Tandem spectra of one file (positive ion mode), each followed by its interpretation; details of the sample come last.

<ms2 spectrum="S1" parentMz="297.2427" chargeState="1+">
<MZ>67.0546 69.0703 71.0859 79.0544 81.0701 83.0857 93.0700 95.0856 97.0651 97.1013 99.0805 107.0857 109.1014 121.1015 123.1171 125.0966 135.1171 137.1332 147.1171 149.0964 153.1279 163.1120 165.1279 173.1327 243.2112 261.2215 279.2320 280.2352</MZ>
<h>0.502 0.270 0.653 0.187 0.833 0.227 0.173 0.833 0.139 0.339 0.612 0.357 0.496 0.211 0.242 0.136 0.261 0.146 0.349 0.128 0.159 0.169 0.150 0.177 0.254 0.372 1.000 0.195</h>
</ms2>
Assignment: The ion is C18H33O3+. Retention 4.8 min.
Assigned peaks: 279.2320 C18H31O2+ loss of H2O; 261.2215 C18H29O+ loss of 2 H2O; 243.2112 C18H27+ loss of 3 H2O; 165.1279 C11H17O+; 163.1120 C11H15O+; 153.1279 C10H17O+; 149.0964 C10H13O+; 147.1171 C11H15+; 137.1332 C10H17+; 135.1171 C10H15+; 125.0966 C8H13O+; 123.1171 C9H15+; 121.1015 C9H13+; 109.1014 C8H13+; 107.0857 C8H11+; 99.0805 C6H11O+; 97.1013 C7H13+; 97.0651 C6H9O+; 95.0856 C7H11+; 93.0700 C7H9+; 83.0857 C6H11+; 81.0701 C6H9+; 79.0544 C6H7+; 71.0859 C5H11+; 69.0703 C5H9+; 67.0546 C5H7+

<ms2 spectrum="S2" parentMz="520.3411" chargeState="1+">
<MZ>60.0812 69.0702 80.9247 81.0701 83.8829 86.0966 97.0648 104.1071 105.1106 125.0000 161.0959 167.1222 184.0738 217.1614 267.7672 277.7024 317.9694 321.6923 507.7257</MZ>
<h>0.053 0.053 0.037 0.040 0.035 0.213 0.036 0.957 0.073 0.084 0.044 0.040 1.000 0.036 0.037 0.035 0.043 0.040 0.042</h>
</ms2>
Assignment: [M+H]+ of LPC 18:2, C26H50NO7P (rule-based lipid annotation). Retention 5.2 min.
Assigned peaks: 184.0738 C5H15NO4P+; 161.0959 C11H13O+; 125.0000 C2H6O4P+; 104.1071 C5H14NO+; 86.0966 C5H12N+; 81.0701 C6H9+; 69.0702 C5H9+; 60.0812 C3H10N+

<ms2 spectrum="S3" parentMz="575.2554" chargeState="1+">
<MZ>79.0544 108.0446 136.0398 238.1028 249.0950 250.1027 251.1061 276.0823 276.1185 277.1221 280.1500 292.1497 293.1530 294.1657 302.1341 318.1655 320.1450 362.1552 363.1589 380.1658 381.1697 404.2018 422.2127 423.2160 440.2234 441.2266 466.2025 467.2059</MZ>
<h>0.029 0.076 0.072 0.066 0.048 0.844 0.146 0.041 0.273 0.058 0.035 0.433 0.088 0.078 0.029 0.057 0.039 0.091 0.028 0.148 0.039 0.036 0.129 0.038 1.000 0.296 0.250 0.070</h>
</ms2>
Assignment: C33H35FN2O6, [M+H]+: para-Hydroxyatorvastatin or an isomer (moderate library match). C(Cn1c(-c2ccc(F)cc2)c(-c2ccccc2)c(C(=O)Nc2ccc(O)cc2)c1C(C)C)C(O)CC(O)CC(=O)O The spectrum does not separate it from ortho-Hydroxyatorvastatin (CC(C)c1c(C(=O)Nc2ccccc2O)c(-c2ccccc2)c(-c2ccc(F)cc2)n1CCC(O)CC(O)CC(=O)O). Retention 4.8 min.
Assigned peaks: 320.1450 C21H19FNO+; 318.1655 C22H21FN+; 302.1341 C21H17FN+; 294.1657 C20H21FN+; 292.1497 C20H19FN+; 280.1500 C19H19FN+; 276.1185 C19H15FN+; 276.0823 C18H11FNO+; 250.1027 C17H13FN+; 238.1028 C16H13FN+; 108.0446 C6H6NO+; 79.0544 C6H7+

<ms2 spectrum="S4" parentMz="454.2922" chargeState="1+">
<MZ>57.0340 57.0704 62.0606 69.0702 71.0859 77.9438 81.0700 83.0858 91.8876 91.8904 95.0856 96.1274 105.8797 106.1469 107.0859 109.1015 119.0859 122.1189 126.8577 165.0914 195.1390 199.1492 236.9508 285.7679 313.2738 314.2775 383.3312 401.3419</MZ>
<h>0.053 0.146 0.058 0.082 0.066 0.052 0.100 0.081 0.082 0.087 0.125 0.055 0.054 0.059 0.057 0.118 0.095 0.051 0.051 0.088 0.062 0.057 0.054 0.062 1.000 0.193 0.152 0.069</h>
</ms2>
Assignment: LPE 16:0, C21H44NO7P, [M+H]+; lysophosphatidylethanolamine by its class-specific fragments. Retention 5.2 min.
Assigned peaks: 313.2738 C19H37O3+; 199.1492 C15H19+; 195.1390 C12H19O2+; 165.0914 C10H13O2+; 119.0859 C9H11+; 109.1015 C8H13+; 107.0859 C8H11+; 95.0856 C7H11+; 83.0858 C6H11+; 81.0700 C6H9+; 71.0859 C5H11+; 69.0702 C5H9+; 62.0606 C2H8NO+; 57.0704 C4H9+; 57.0340 C3H5O+

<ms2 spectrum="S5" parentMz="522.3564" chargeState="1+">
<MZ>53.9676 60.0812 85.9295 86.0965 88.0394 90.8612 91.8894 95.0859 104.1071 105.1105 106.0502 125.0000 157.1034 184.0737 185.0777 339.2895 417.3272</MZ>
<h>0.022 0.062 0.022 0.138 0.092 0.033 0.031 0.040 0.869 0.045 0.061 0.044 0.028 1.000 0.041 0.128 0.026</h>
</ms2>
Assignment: [M+H]+ of LPC 18:1, C26H52NO7P (rule-based lipid annotation). Retention 5.4 min.
Assigned peaks: 339.2895 C21H39O3+; 184.0737 C5H15NO4P+; 125.0000 C2H6O4P+; 106.0502 C3H8NO3+; 104.1071 C5H14NO+; 95.0859 C7H11+; 88.0394 C3H6NO2+; 86.0965 C5H12N+; 60.0812 C3H10N+

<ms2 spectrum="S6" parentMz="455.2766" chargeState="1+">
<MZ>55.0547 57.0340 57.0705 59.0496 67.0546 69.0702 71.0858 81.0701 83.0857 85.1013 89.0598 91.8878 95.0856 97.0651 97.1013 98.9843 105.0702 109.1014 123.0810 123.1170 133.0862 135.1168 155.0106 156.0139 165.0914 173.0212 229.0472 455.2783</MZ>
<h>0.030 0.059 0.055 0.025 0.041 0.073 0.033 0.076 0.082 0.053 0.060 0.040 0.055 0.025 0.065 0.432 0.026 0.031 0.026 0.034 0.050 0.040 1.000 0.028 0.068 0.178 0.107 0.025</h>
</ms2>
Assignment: The ion is C21H44O8P+. Retention 5.7 min.
Assigned peaks: 455.2783 C21H44O8P+ precursor; 229.0472 C6H14O7P+; 173.0212 C3H10O6P+; 165.0914 C10H13O2+; 155.0106 C3H8O5P+; 135.1168 C10H15+; 133.0862 C6H13O3+; 98.9843 H4O4P+; 97.1013 C7H13+; 95.0856 C7H11+; 89.0598 C4H9O2+; 85.1013 C6H13+; 83.0857 C6H11+; 81.0701 C6H9+; 69.0702 C5H9+; 67.0546 C5H7+; 57.0705 C4H9+; 57.0340 C3H5O+

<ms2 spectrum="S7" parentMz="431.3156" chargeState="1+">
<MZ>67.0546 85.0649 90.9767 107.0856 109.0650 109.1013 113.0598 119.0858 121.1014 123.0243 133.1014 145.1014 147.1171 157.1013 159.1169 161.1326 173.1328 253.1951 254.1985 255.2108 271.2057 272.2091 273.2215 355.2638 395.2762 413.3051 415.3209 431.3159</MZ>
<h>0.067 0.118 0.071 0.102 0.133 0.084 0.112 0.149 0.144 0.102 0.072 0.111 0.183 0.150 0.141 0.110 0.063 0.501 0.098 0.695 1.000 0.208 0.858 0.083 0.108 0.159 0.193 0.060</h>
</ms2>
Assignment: The ion is C27H43O4+. Retention 5.6 min.
Assigned peaks: 431.3159 C27H43O4+ precursor; 413.3051 C27H41O3+ loss of H2O; 355.2638 C24H35O2+ loss of C3H8O2; 273.2215 C19H29O+; 271.2057 C19H27O+; 255.2108 C19H27+; 253.1951 C19H25+; 173.1328 C13H17+; 161.1326 C12H17+; 159.1169 C12H15+; 157.1013 C12H13+; 147.1171 C11H15+; 145.1014 C11H13+; 133.1014 C10H13+; 121.1014 C9H13+; 119.0858 C9H11+; 113.0598 C6H9O2+; 109.1013 C8H13+; 109.0650 C7H9O+; 107.0856 C8H11+; 85.0649 C5H9O+; 67.0546 C5H7+

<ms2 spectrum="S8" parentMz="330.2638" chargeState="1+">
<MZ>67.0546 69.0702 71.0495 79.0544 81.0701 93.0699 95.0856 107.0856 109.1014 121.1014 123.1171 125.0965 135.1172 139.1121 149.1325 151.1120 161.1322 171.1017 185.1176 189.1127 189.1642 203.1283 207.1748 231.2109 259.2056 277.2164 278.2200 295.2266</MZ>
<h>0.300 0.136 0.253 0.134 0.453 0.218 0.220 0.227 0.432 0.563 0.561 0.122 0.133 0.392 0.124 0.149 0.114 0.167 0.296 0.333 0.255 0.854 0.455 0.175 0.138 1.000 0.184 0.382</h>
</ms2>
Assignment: Ion C18H36NO4+, likely [M+NH4]+ of C18H32O4; structure open. Retention 4.8 min.
Assigned peaks: 295.2266 C18H31O3+ loss of H2O + NH3; 277.2164 C18H29O2+ loss of 2 H2O + NH3; 259.2056 C18H27O+ loss of H9NO3; 231.2109 C17H27+ loss of CH9NO4; 203.1283 C10H19O4+; 189.1127 C9H17O4+; 185.1176 C10H17O3+; 171.1017 C9H15O3+; 161.1322 C12H17+; 151.1120 C10H15O+; 149.1325 C11H17+; 139.1121 C9H15O+; 135.1172 C10H15+; 125.0965 C8H13O+; 123.1171 C9H15+; 121.1014 C9H13+; 109.1014 C8H13+; 107.0856 C8H11+; 95.0856 C7H11+; 93.0699 C7H9+; 81.0701 C6H9+; 79.0544 C6H7+; 71.0495 C4H7O+; 69.0702 C5H9+; 67.0546 C5H7+

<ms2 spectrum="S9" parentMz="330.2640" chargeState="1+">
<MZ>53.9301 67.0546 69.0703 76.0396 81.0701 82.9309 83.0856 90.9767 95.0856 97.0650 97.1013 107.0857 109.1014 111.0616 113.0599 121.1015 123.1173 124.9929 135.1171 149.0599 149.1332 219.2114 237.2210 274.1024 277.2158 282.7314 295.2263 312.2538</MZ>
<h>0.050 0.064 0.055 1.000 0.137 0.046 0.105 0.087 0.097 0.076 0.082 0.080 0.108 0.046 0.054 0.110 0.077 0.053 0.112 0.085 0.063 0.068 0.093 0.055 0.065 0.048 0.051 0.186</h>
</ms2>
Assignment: Formula C18H35NO4, ion [M+H]+. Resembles 3-hydroxyhexadecanoyl glycine (CCCCCCCCCCCCCC(O)CC(=O)NCC(=O)O) but not peak for peak; possibly an isomer. The spectrum does not place double bonds or branches. Retention 5.6 min.
Assigned peaks: 312.2538 C18H34NO3+ loss of H2O; 237.2210 C16H29O+ loss of C2H7NO3; 219.2114 C16H27+; 149.1332 C11H17+; 135.1171 C10H15+; 123.1173 C9H15+; 121.1015 C9H13+; 109.1014 C8H13+; 107.0857 C8H11+; 97.1013 C7H13+; 97.0650 C6H9O+; 95.0856 C7H11+; 83.0856 C6H11+; 81.0701 C6H9+; 76.0396 C2H6NO2+; 69.0703 C5H9+; 67.0546 C5H7+

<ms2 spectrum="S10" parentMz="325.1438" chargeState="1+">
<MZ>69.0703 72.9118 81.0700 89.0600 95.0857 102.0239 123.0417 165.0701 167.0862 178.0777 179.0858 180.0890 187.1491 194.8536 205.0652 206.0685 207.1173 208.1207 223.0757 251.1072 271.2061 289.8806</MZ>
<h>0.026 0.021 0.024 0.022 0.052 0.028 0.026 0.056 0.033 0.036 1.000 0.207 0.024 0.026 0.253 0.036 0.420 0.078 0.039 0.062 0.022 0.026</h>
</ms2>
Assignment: The ion is C20H21O4+. Retention 5.4 min.
Assigned peaks: 251.1072 C17H15O2+ loss of C3H6O2; 207.1173 C16H15+; 205.0652 C15H9O+; 179.0858 C14H11+; 165.0701 C13H9+; 95.0857 C7H11+

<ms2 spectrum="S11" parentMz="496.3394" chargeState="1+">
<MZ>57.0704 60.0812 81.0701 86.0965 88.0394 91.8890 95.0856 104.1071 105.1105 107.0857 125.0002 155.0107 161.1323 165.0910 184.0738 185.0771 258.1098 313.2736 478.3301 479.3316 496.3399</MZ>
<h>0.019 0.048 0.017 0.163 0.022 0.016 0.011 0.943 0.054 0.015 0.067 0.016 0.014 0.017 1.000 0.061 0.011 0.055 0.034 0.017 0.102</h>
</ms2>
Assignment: Lipid: LPC 16:0 (C24H50NO7P, [M+H]+). Retention 5.3 min.
Assigned peaks: 496.3399 C24H51NO7P+ precursor; 313.2736 C19H37O3+; 184.0738 C5H15NO4P+; 125.0002 C2H6O4P+; 104.1071 C5H14NO+; 86.0965 C5H12N+; 60.0812 C3H10N+

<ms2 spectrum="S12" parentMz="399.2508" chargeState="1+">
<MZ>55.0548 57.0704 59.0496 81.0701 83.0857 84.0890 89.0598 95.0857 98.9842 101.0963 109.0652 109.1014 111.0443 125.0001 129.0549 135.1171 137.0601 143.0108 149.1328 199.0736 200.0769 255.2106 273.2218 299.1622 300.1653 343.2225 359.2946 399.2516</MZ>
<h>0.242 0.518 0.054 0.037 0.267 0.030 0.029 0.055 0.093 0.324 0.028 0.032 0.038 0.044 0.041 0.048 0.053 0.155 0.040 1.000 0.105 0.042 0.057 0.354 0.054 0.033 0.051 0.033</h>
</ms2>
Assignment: C18H39O7P, seen as [M+H]+; assigned to Tri(butoxyethyl)phosphate, CCCCOCCOP(=O)(OCCOCCCC)OCCOCCCC. Retention 5.6 min.
Structure candidates for C18H39O7P [M+H]+, most likely first: Tri(butoxyethyl)phosphate, CCCCOCCOP(=O)(OCCOCCCC)OCCOCCCC, p=93%; other, p=7%
Assigned peaks: 399.2516 C18H40O7P+ precursor; 299.1622 C12H28O6P+ from *OP(=O)(OCCOCCCC)OCCOCCCC; 199.0736 C6H16O5P+; 143.0108 C2H8O5P+; 137.0601 C8H9O2+; 135.1171 C10H15+; 129.0549 C6H9O3+; 125.0001 C2H6O4P+; 101.0963 C6H13O+ from *CCOCCCC; 98.9842 H4O4P+; 95.0857 C7H11+; 83.0857 C6H11+; 59.0496 C3H7O+; 57.0704 C4H9+ from *CCCC; 55.0548 C4H7+

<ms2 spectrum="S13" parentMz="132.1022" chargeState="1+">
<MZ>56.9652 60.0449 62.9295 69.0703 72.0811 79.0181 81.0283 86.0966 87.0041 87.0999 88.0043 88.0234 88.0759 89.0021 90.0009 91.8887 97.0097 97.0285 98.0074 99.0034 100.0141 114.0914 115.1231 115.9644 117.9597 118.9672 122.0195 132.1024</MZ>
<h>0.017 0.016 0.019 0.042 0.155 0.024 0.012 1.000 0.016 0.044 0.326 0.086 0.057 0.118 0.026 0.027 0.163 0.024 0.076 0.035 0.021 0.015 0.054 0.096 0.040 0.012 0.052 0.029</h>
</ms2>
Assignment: Ion C6H14NO2+, likely [M+H]+ of C6H13NO2; structure open. Retention 5.0 min.
Structure candidates for C6H13NO2 [M+H]+, most likely first: Leucine, CC(C)CC(N)C(=O)O, p=13%; Isoleucine, CCC(C)C(N)C(=O)O, p=6%; Norleucine, CCCCC(N)C(=O)O, p=4%; other, p=77%
Assigned peaks: 132.1024 C6H14NO2+ precursor; 88.0759 C4H10NO+ loss of C2H4O; 86.0966 C5H12N+ loss of CH2O2; 72.0811 C4H10N+ loss of C2H4O2; 69.0703 C5H9+ loss of CH5NO2

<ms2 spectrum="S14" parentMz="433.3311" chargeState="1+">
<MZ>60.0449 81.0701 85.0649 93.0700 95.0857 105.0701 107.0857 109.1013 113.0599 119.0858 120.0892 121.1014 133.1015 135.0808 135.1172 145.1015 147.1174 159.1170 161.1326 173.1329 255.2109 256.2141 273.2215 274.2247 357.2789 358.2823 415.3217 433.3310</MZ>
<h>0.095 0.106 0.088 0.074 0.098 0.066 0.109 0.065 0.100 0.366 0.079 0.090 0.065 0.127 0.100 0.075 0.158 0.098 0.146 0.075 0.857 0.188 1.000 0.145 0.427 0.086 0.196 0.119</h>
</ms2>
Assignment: The ion is C27H45O4+. Retention 4.9 min.
Assigned peaks: 433.3310 C27H45O4+ precursor; 415.3217 C27H43O3+ loss of H2O; 357.2789 C24H37O2+ loss of C3H8O2; 273.2215 C19H29O+; 255.2109 C19H27+; 173.1329 C13H17+; 161.1326 C12H17+; 159.1170 C12H15+; 147.1174 C11H15+; 145.1015 C11H13+; 135.1172 C10H15+; 135.0808 C9H11O+; 133.1015 C10H13+; 121.1014 C9H13+; 119.0858 C9H11+; 113.0599 C6H9O2+; 109.1013 C8H13+; 107.0857 C8H11+; 105.0701 C8H9+; 95.0857 C7H11+; 93.0700 C7H9+; 85.0649 C5H9O+; 81.0701 C6H9+

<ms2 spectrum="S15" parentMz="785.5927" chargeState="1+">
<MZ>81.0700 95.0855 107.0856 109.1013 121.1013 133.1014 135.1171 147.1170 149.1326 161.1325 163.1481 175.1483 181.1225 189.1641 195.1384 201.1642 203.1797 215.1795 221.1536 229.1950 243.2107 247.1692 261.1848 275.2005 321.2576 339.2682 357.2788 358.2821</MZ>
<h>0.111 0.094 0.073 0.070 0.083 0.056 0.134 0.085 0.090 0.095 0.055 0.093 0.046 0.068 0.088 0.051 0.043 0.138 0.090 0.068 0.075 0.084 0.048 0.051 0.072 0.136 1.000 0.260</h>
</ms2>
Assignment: The ion is C48H81O8+. Retention 5.0 min.
Structure candidates for C24H40O4 [2M+H]+, most likely first: Deoxycholic acid, CC(CCC(=O)O)C1CCC2C3CCC4CC(O)CCC4(C)C3CC(O)C12C, p=20%; ChenoDeoxyCholic acid, CC(CCC(=O)O)C1CCC2C3C(O)CC4CC(O)CCC4(C)C3CCC12C, p=14%; Hyodeoxycholic acid, CC(CCC(=O)O)C1CCC2C3CC(O)C4CC(O)CCC4(C)C3CCC12C, p=8%; CC(CCC(=O)O)C1CCC2C3CCC4CC(O)CCC4(C)C3C(O)CC12C, p=7%; 1beta,3alpha-Dihydroxy-5beta-cholan-24-oic Acid, CC(CCC(=O)O)C1CCC2C3CCC4CC(O)CC(O)C4(C)C3CCC12C, p=6%; other, p=45%
Assigned peaks: 357.2788 C24H37O2+; 339.2682 C24H35O+; 321.2576 C24H33+; 275.2005 C18H27O2+; 261.1848 C17H25O2+; 247.1692 C16H23O2+; 243.2107 C18H27+; 229.1950 C17H25+; 221.1536 C14H21O2+; 215.1795 C16H23+; 203.1797 C15H23+; 201.1642 C15H21+; 195.1384 C12H19O2+; 189.1641 C14H21+; 181.1225 C11H17O2+; 175.1483 C13H19+; 163.1481 C12H19+; 161.1325 C12H17+; 149.1326 C11H17+; 147.1170 C11H15+; 135.1171 C10H15+; 133.1014 C10H13+; 121.1013 C9H13+; 109.1013 C8H13+; 107.0856 C8H11+; 95.0855 C7H11+; 81.0700 C6H9+

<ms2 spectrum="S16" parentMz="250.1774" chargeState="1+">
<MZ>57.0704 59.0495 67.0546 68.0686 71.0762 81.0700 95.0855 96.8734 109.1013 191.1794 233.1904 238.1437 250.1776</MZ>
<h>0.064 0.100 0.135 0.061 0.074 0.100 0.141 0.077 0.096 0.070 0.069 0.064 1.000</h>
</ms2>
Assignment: The ion is C13H25NNaO2+. This ion alone may not settle the call. Retention 5.6 min.
Assigned peaks: 250.1776 C13H25NNaO2+ precursor; 109.1013 C8H13+; 95.0855 C7H11+; 81.0700 C6H9+; 67.0546 C5H7+; 59.0495 C3H7O+; 57.0704 C4H9+

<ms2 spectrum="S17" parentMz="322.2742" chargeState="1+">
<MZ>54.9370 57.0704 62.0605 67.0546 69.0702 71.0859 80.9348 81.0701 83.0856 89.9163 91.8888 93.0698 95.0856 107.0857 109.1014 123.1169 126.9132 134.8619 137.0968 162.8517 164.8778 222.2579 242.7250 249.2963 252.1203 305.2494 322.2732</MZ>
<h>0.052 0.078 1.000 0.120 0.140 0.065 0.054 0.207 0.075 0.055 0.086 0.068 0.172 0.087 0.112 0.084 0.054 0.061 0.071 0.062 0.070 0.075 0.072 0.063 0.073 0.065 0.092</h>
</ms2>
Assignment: NAE 18:3, C20H35NO2, [M+H]+; N-acylethanolamine by its class-specific fragments. Double-bond position and branching are not determined. Retention 5.6 min.
Assigned peaks: 322.2732 C20H36NO2+ precursor; 137.0968 C9H13O+; 123.1169 C9H15+; 109.1014 C8H13+; 107.0857 C8H11+; 95.0856 C7H11+; 93.0698 C7H9+; 83.0856 C6H11+; 81.0701 C6H9+; 71.0859 C5H11+; 69.0702 C5H9+; 67.0546 C5H7+; 62.0605 C2H8NO+; 57.0704 C4H9+

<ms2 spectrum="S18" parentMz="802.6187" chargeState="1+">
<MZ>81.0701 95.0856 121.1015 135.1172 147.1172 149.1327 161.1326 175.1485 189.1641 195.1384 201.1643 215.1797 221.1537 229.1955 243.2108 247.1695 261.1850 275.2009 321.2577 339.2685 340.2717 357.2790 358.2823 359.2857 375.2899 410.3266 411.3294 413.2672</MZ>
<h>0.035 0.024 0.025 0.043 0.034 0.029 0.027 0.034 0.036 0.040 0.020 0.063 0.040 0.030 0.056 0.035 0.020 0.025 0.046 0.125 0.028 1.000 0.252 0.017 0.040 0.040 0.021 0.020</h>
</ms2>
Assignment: The ion is C48H84NO8+. This ion alone may not settle the call. Retention 5.0 min.
Assigned peaks: 410.3266 C24H44NO4+; 375.2899 C24H39O3+; 357.2790 C24H37O2+; 339.2685 C24H35O+; 321.2577 C24H33+; 243.2108 C18H27+; 221.1537 C14H21O2+; 215.1797 C16H23+; 135.1172 C10H15+

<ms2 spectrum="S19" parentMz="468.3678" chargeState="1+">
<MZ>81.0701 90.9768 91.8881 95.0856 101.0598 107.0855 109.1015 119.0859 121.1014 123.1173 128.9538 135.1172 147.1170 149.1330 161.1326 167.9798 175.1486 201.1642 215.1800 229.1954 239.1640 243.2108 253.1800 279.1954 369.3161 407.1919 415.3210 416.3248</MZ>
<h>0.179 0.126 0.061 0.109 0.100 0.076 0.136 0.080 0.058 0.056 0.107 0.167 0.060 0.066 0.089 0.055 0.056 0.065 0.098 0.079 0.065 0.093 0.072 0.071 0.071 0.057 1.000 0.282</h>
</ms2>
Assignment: Ion C27H50NO5+, likely [M+NH4]+ of C27H46O5; structure open. Class: Steroids and steroid derivatives. Retention 5.2 min.
Assigned peaks: 415.3210 C27H43O3+ loss of 2 H2O + NH3; 369.3161 C26H41O+ loss of CH9NO4; 279.1954 C17H27O3+; 253.1800 C15H25O3+; 243.2108 C18H27+; 239.1640 C14H23O3+; 229.1954 C17H25+; 215.1800 C16H23+; 201.1642 C15H21+; 175.1486 C13H19+; 161.1326 C12H17+; 149.1330 C11H17+; 147.1170 C11H15+; 135.1172 C10H15+; 123.1173 C9H15+; 121.1014 C9H13+; 119.0859 C9H11+; 109.1015 C8H13+; 107.0855 C8H11+; 101.0598 C5H9O2+; 95.0856 C7H11+; 81.0701 C6H9+

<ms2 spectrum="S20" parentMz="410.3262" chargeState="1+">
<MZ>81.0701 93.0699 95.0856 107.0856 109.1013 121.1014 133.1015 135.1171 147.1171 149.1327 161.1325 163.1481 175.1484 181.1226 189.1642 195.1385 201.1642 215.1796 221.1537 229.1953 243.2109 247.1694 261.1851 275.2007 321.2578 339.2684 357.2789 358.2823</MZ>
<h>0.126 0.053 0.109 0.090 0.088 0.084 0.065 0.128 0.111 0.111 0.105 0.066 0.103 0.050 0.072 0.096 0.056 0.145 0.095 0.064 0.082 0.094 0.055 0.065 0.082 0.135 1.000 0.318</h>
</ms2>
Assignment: [M+NH4]+ of Deoxycholic acid (C24H40O4); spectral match. CC(CCC(=O)O)C1CCC2C3CCC4CC(O)CCC4(C)C3CC(O)C12C The spectrum does not separate it from ChenoDeoxyCholic acid (CC(CCC(=O)O)C1CCC2C3C(O)CC4CC(O)CCC4(C)C3CCC12C). Retention 4.9 min.
Assigned peaks: 357.2789 C24H37O2+ loss of 2 H2O + NH3; 339.2684 C24H35O+ loss of H9NO3; 321.2578 C24H33+ loss of H11NO4; 221.1537 C14H21O2+; 215.1796 C16H23+; 201.1642 C15H21+; 195.1385 C12H19O2+; 189.1642 C14H21+; 181.1226 C11H17O2+; 175.1484 C13H19+; 163.1481 C12H19+; 161.1325 C12H17+; 149.1327 C11H17+; 147.1171 C11H15+; 135.1171 C10H15+; 133.1015 C10H13+; 121.1014 C9H13+; 109.1013 C8H13+; 107.0856 C8H11+; 95.0856 C7H11+; 93.0699 C7H9+; 81.0701 C6H9+

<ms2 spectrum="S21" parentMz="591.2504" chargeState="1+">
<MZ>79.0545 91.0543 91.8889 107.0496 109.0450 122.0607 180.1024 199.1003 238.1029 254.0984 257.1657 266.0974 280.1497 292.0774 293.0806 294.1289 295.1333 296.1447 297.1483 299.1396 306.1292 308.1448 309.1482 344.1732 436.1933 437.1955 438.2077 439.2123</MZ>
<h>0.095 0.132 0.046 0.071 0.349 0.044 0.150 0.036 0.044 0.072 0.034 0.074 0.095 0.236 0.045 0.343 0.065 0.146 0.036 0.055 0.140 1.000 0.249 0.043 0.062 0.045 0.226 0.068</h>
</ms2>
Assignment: Ion C33H36FN2O7+, likely [M+H]+ of C33H35FN2O7; structure open. Retention 4.7 min.
Assigned peaks: 437.1955 C26H29O6+; 436.1933 C26H27FNO4+; 306.1292 C20H17FNO+; 292.0774 C18H11FNO2+; 280.1497 C19H19FN+; 254.0984 C16H13FNO+; 238.1029 C16H13FN+; 109.0450 C7H6F+; 91.0543 C7H7+

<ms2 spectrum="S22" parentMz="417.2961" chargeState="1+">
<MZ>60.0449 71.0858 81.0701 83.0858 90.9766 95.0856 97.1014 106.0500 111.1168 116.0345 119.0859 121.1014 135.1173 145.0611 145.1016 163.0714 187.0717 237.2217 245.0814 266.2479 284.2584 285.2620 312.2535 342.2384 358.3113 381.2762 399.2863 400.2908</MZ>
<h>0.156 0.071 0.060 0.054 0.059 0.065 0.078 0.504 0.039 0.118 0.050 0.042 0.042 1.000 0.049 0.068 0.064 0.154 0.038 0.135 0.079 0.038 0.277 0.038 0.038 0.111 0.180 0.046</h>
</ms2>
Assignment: Ion C21H41N2O6+, likely [M+H]+ of C21H40N2O6; structure open. Class: Carboxylic acids and derivatives. Retention 5.2 min.
Structure candidates for C21H40N2O6 [M+H]+, most likely first: CCCCCCCCCCCCCC(O)CC(=O)NCC(=O)NC(CO)C(=O)O (in silico), p=15%; CC(C)CCCCCCCCCCC(O)CC(=O)NCC(=O)NC(CO)C(=O)O (in silico), p=6%; other, p=79%
Assigned peaks: 399.2863 C21H39N2O5+ loss of H2O; 381.2762 C21H37N2O4+ loss of 2 H2O; 312.2535 C18H34NO3+; 284.2584 C17H34NO2+; 266.2479 C17H32NO+; 237.2217 C16H29O+; 187.0717 C7H11N2O4+; 163.0714 C5H11N2O4+; 145.1016 C11H13+; 145.0611 C5H9N2O3+; 135.1173 C10H15+; 121.1014 C9H13+; 119.0859 C9H11+; 116.0345 C4H6NO3+; 106.0500 C3H8NO3+; 97.1014 C7H13+; 95.0856 C7H11+; 83.0858 C6H11+; 81.0701 C6H9+; 71.0858 C5H11+; 60.0449 C2H6NO+

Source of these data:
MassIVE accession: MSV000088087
